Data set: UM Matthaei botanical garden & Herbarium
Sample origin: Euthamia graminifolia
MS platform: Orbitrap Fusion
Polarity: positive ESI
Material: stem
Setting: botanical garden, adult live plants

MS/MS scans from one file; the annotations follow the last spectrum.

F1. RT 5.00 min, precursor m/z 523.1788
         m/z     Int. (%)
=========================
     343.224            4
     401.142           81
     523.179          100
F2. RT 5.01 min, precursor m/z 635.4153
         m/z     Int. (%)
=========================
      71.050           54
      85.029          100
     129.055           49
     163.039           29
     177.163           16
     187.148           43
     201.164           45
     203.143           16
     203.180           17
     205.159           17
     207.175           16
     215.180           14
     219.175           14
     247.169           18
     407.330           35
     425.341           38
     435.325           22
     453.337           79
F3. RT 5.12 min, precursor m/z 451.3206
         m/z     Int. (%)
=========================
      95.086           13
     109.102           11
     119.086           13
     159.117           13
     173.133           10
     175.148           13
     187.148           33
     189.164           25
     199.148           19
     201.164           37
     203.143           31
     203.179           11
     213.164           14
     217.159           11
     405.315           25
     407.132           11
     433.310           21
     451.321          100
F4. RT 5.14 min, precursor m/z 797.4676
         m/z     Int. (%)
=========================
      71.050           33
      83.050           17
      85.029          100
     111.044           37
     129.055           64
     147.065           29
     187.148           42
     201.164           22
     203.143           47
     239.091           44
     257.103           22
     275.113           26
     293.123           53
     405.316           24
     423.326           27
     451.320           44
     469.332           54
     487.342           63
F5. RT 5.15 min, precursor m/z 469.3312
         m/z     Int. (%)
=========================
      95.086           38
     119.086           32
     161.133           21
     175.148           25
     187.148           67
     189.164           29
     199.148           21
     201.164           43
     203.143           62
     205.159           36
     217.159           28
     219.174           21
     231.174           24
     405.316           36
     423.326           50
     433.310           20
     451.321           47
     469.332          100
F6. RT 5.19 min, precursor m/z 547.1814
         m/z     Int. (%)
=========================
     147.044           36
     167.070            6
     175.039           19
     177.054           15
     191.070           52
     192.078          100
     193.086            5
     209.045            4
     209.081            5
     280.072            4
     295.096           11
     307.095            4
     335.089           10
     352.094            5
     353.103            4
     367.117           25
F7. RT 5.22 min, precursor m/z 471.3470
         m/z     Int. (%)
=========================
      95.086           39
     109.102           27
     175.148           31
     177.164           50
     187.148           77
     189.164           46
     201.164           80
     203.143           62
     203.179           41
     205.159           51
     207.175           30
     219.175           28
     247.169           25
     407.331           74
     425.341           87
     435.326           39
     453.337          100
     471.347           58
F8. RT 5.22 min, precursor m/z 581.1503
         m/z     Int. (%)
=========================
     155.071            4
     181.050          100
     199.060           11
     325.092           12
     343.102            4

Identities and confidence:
F1 (523.1788): Ion C23H32NaO12+, likely [M+Na]+ of C23H32O12; structure open.
Fragment ions: 523.179: C23H32NaO12+ precursor | 401.142: C16H26NaO10+
F2 (635.4153): Ion C36H59O9+, likely [M+H]+ of C36H58O9; structure open.
Fragment ions: 453.337: C30H45O3+ | 425.341: C29H45O2+ | 407.330: C29H43O+ | 247.169: C16H23O2+ | 219.175: C15H23O+ | 215.180: C16H23+ | 207.175: C14H23O+ | 205.159: C14H21O+ | 203.180: C15H23+ | 203.143: C14H19O+ | 201.164: C15H21+ | 187.148: C14H19+ | 177.163: C13H21+ | 163.039: C9H7O3+ | 129.055: C6H9O3+ | 85.029: C4H5O2+ | 71.050: C4H7O+
Possible structures for C36H58O9 [M+H]+ (probability): CC1OC(OC2C(O)CC3(C)C(CCC4(C)C3CC=C3C5CC(C)(C)CCC5(C(=O)O)CCC34C)C2(C)CO)C(O)C(O)C1O (in silico), p=11% | none of these, p=89%
F3 (451.3206): Tentative: Dysolenticin B (C30H42O3, [M+H]+), CC(C)=CC1C=C(C2CCC3(C)C4=CCC5C(C)(C)C(=O)CCC5(C)C4CCC23C)C(=O)O1, or a close isomer. May be an in-source fragment of F4.
Fragment ions: 451.321: C30H43O3+ precursor | 433.310: C30H41O2+ | 405.315: C29H41O+ | 217.159: C15H21O+ | 213.164: C16H21+ | 203.179: C15H23+ | 201.164: C15H21+ | 199.148: C15H19+ | 189.164: C14H21+ | 187.148: C14H19+ | 175.148: C13H19+ | 173.133: C13H17+ | 159.117: C12H15+ | 119.086: C9H11+
F4 (797.4676): Ion C42H69O14+, likely [M+H]+ of C42H68O14; structure open.
Fragment ions: 487.342: C30H47O5+ | 469.332: C30H45O4+ | 451.320: C30H43O3+ | 423.326: C29H43O2+ | 405.316: C29H41O+ | 293.123: C12H21O8+ | 275.113: C12H19O7+ | 257.103: C12H17O6+ | 239.091: C12H15O5+ | 203.143: C14H19O+ | 201.164: C15H21+ | 187.148: C14H19+ | 147.065: C6H11O4+ | 129.055: C6H9O3+ | 111.044: C6H7O2+ | 85.029: C4H5O2+ | 83.050: C5H7O+ | 71.050: C4H7O+
F5 (469.3312): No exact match. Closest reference: Asiatic Acid, CC1CCC2(C(=O)O)CCC3(C)C(=CCC4C5(C)CC(O)C(O)C(C)(CO)C5CCC43C)C2C1C ([M+H-H2O]+ 471.3469), shifted by -2.0157 (-H2). Ion formula C30H45O4+. Treat the relationship as a lead only. May be an in-source fragment of F4.
Fragment ions: 469.332: C30H45O4+ precursor | 451.321: C30H43O3+ | 433.310: C30H41O2+ | 423.326: C29H43O2+ | 405.316: C29H41O+ | 219.174: C15H23O+ | 217.159: C15H21O+ | 205.159: C14H21O+ | 203.143: C14H19O+ | 201.164: C15H21+ | 199.148: C15H19+ | 189.164: C14H21+ | 187.148: C14H19+ | 175.148: C13H19+ | 161.133: C12H17+ | 119.086: C9H11+ | 95.086: C7H11+
F6 (547.1814): Ion formula C27H31O12+; adduct and structure open.
Fragment ions: 353.103: C20H17O6+ | 295.096: C18H15O4+ | 209.081: C11H13O4+ | 209.045: C10H9O5+ | 193.086: C11H13O3+ | 192.078: C11H12O3+• | 191.070: C11H11O3+ | 177.054: C10H9O3+ | 175.039: C10H7O3+ | 167.070: C9H11O3+ | 147.044: C9H7O2+
F7 (471.3470): Ion formula C30H47O4+; adduct and structure open. Likely class: Prenol lipids. May be an in-source fragment.
Fragment ions: 471.347: C30H47O4+ precursor | 453.337: C30H45O3+ | 435.326: C30H43O2+ | 425.341: C29H45O2+ | 407.331: C29H43O+ | 247.169: C16H23O2+ | 219.175: C15H23O+ | 207.175: C14H23O+ | 205.159: C14H21O+ | 203.179: C15H23+ | 203.143: C14H19O+ | 201.164: C15H21+ | 189.164: C14H21+ | 187.148: C14H19+ | 177.164: C13H21+ | 175.148: C13H19+ | 109.102: C8H13+ | 95.086: C7H11+
F8 (581.1503): Ion formula C26H29O15+; adduct and structure open. Likely class: Tannins.
Fragment ions: 343.102: C15H19O9+ | 325.092: C15H17O8+ | 199.060: C9H11O5+ | 181.050: C9H9O4+ | 155.071: C8H11O3+
